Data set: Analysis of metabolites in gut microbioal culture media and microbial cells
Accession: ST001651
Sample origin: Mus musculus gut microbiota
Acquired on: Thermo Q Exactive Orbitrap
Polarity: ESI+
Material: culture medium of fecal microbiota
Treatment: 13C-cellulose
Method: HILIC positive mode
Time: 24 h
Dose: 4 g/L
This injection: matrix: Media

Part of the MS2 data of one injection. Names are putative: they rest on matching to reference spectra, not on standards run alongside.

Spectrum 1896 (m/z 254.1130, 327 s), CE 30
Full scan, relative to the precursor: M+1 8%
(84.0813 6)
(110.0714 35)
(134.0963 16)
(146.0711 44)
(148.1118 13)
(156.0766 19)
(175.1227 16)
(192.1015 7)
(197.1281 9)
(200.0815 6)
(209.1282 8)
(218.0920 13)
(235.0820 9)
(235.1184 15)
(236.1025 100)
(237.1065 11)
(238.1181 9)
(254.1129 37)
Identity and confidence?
Best ion formula, uncertain: C11H16N3O4+. Another ion of the same compound would help confirm this.

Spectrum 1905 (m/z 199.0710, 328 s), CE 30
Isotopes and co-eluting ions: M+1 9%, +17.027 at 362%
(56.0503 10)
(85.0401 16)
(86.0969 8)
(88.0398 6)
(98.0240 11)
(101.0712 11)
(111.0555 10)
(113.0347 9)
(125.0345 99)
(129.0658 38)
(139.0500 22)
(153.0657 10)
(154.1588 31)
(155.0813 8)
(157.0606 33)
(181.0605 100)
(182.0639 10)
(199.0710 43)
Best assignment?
Main product ions: 181.0605 C8H9N2O3+, 157.0606 C6H9N2O3+, 139.0500 C6H7N2O2+, 129.0658 C5H9N2O2+, 125.0345 C5H5N2O2+, 85.0401 C3H5N2O+. Ion formula C8H11N2O4+; adduct and structure open.

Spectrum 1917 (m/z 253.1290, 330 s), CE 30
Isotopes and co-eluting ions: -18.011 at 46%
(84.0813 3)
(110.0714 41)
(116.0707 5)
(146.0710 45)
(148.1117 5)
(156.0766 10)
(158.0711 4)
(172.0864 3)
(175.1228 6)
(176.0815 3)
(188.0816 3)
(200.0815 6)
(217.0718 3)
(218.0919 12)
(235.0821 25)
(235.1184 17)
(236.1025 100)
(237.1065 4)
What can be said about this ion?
Likely formula C11H16N4O3 ([M+H]+, ion C11H17N4O3+).

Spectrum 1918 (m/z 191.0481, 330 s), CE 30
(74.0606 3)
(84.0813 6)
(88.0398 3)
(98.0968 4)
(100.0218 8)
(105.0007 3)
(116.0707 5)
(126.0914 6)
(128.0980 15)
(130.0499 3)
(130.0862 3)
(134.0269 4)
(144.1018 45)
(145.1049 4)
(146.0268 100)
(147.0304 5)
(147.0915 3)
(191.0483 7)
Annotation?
Assigned ions: 146.0268 C5H8NO2S+, 134.0269 C4H8NO2S+, 116.0707 C5H10NO2+, 100.0218 C4H6NS+, 84.0813 C5H10N+. Likely formula C6H10N2O3S ([M+H]+, ion C6H11N2O3S+).

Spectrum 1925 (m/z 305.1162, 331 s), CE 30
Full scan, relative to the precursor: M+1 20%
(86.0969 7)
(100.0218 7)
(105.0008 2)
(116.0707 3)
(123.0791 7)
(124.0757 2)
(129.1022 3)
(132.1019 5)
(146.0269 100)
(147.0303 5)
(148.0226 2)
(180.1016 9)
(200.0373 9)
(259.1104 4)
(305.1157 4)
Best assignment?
Assigned ions: 200.0373 C8H10NO3S+, 180.1016 C10H14NO2+, 146.0269 C5H8NO2S+. Likely formula C12H20N2O5S ([M+H]+, ion C12H21N2O5S+).

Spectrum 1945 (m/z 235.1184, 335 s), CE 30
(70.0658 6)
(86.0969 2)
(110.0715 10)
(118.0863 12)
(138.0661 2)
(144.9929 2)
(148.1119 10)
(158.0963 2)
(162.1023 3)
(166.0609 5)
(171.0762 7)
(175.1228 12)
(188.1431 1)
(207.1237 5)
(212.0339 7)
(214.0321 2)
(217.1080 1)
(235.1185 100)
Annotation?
Best ion formula, uncertain: C11H15N4O2+. Another ion of the same compound would help confirm this.

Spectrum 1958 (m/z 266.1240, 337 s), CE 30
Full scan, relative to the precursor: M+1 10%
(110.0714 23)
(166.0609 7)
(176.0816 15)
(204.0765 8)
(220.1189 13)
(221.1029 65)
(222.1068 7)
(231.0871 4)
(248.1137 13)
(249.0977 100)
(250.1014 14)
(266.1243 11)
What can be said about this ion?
Likely formula C11H15N5O3 ([M+H]+, ion C11H16N5O3+). Likely class: Carboxylic acids and derivatives.
Ranked candidates: NC(=O)CCC1NC(=O)C(Cc2cnc[nH]2)NC1=O as [M+H]+ (in silico), p=0.19; glutaminylhistidine, NC(=O)CCC(N)C(=O)NC(Cc1cnc[nH]1)C(=O)O as [M+H-H2O]+, p=0.04; something else, p=0.77

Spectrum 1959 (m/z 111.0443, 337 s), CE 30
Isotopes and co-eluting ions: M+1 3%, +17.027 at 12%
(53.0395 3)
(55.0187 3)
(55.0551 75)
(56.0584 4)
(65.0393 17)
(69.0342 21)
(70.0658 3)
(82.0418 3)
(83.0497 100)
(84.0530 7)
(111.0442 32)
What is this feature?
Peaks explained: 83.0497 C5H7O+, 55.0551 C4H7+. Likely formula C6H6O2 ([M+H]+, ion C6H7O2+).
Ranked candidates for C6H6O2 [M+H]+: 2-Furanacetaldehyde, O=CCc1ccco1, p=0.39; Hydroquinone, Oc1ccc(O)cc1, p=0.05; Resorcinol, Oc1cccc(O)c1, p=0.04; 2-(furan-3-yl)acetaldehyde, O=CCc1ccoc1, p=0.03; something else, p=0.49

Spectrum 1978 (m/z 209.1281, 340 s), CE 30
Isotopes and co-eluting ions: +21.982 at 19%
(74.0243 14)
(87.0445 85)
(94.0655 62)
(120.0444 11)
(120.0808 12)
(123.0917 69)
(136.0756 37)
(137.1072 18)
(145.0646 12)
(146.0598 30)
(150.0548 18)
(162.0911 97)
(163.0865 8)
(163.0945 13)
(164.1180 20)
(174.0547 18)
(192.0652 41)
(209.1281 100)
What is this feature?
Fragment formulas: 162.0911 C10H12NO+, 87.0445 C4H7O2+. Ion formula C11H17N2O2+; adduct and structure open.

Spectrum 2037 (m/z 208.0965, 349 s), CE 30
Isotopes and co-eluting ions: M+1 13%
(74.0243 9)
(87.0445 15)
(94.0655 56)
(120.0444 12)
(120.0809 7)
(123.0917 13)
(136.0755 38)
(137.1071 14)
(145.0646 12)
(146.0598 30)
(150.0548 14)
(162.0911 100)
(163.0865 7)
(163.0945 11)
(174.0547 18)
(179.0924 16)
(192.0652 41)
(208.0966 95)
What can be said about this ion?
Likely formula C11H13NO3 ([M+H]+, ion C11H14NO3+).

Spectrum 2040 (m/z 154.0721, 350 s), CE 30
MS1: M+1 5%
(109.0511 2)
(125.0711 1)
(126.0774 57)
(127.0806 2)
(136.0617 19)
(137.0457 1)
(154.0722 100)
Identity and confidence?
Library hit: Nc1ncnc(N)c1NC=O; C5H7N5O; [M+H]+. Class: Organoheterocyclic compounds > Diazines.

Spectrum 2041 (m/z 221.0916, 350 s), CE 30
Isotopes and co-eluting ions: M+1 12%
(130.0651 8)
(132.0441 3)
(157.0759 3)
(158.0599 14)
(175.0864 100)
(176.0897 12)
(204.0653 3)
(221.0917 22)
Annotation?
Ion formula C11H13N2O3+; adduct and structure open.

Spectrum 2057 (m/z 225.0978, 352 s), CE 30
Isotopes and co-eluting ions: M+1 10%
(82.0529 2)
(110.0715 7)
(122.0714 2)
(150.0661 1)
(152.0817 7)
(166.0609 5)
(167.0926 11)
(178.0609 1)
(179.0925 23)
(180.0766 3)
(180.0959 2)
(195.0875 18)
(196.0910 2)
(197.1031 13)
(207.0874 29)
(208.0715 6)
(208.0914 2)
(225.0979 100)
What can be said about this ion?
Likely formula C9H12N4O3 ([M+H]+, ion C9H13N4O3+).
Ranked candidates for C9H12N4O3 [M+H]+: O=C1NC(Cc2cnc[nH]2)C(=O)NC1CO (in silico), p=0.15; something else, p=0.85

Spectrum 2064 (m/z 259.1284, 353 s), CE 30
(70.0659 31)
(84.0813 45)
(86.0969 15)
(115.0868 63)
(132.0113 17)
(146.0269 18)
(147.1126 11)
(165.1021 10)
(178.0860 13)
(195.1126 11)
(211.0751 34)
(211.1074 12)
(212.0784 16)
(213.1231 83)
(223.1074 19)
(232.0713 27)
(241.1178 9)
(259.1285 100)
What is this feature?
Fragment formulas: 223.1074 C11H15N2O3+, 213.1231 C10H17N2O3+, 115.0868 C5H11N2O+, 86.0969 C5H12N+, 84.0813 C5H10N+, 70.0659 C4H8N+. Likely formula C11H18N2O5 ([M+H]+, ion C11H19N2O5+). Likely class: Carboxylic acids and derivatives.

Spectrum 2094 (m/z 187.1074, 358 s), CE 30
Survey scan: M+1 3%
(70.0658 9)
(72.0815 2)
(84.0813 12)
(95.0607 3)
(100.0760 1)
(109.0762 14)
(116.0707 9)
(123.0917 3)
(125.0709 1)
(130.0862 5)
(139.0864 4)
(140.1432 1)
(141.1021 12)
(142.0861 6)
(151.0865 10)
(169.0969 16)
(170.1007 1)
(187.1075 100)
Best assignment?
Main product ions: 169.0969 C8H13N2O2+, 151.0865 C8H11N2O+, 141.1021 C7H13N2O+, 109.0762 C6H9N2+, 84.0813 C5H10N+, 70.0658 C4H8N+. Ion formula C8H15N2O3+; adduct and structure open.

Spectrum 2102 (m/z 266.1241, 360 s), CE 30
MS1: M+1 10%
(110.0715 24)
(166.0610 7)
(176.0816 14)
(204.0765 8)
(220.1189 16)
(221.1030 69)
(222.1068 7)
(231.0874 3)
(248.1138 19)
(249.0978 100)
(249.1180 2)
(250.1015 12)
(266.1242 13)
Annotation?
Likely formula C11H15N5O3 ([M+H]+, ion C11H16N5O3+). Likely class: Carboxylic acids and derivatives.
Ranked candidates: NC(=O)CCC1NC(=O)C(Cc2cnc[nH]2)NC1=O as [M+H]+ (in silico), p=0.19; glutaminylhistidine, NC(=O)CCC(N)C(=O)NC(Cc1cnc[nH]1)C(=O)O as [M+H-H2O]+, p=0.04; something else, p=0.77

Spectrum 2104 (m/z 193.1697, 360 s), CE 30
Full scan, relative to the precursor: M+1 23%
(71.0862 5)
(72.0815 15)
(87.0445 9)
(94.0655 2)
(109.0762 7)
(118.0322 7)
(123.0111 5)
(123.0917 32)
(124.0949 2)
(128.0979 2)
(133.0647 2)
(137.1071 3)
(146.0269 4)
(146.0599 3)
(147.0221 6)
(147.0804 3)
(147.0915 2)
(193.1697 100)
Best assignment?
Ion formula C12H21N2+; adduct and structure open.

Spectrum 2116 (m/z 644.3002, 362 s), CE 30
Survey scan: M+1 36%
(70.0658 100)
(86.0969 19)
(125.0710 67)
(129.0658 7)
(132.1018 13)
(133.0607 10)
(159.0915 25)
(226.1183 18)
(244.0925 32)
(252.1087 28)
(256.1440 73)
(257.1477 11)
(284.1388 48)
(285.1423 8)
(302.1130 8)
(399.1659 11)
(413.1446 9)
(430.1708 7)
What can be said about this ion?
Likely formula C30H41N7O9 ([M+H]+, ion C30H42N7O9+). Likely class: Polypeptides.
Ranked candidates for C30H41N7O9 [M+H]+: CC(C)C(NC(=O)C(CCC(N)=O)NC(=O)C(CC(=O)O)NC(=O)C(Cc1c[nH]c2ccccc12)NC(=O)C1CCCN1)C(=O)O (in silico), p=0.19; something else, p=0.81

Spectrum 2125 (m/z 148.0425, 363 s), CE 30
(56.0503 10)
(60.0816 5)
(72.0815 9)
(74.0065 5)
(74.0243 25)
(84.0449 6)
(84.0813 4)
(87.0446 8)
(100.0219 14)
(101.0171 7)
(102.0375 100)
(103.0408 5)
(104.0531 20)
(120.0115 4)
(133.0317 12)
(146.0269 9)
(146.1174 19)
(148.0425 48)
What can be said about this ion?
Likely formula C5H9NO2S ([M+H]+, ion C5H10NO2S+). Likely class: Carboxylic acids and derivatives.

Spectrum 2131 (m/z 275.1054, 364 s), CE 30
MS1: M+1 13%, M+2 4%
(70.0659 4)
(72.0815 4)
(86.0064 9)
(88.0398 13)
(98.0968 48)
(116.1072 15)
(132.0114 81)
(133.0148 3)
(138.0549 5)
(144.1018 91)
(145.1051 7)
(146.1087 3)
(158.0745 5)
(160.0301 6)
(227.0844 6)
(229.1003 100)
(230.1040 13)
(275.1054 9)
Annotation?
Likely formula C11H18N2O4S ([M+H]+, ion C11H19N2O4S+). Likely class: Carboxylic acids and derivatives.
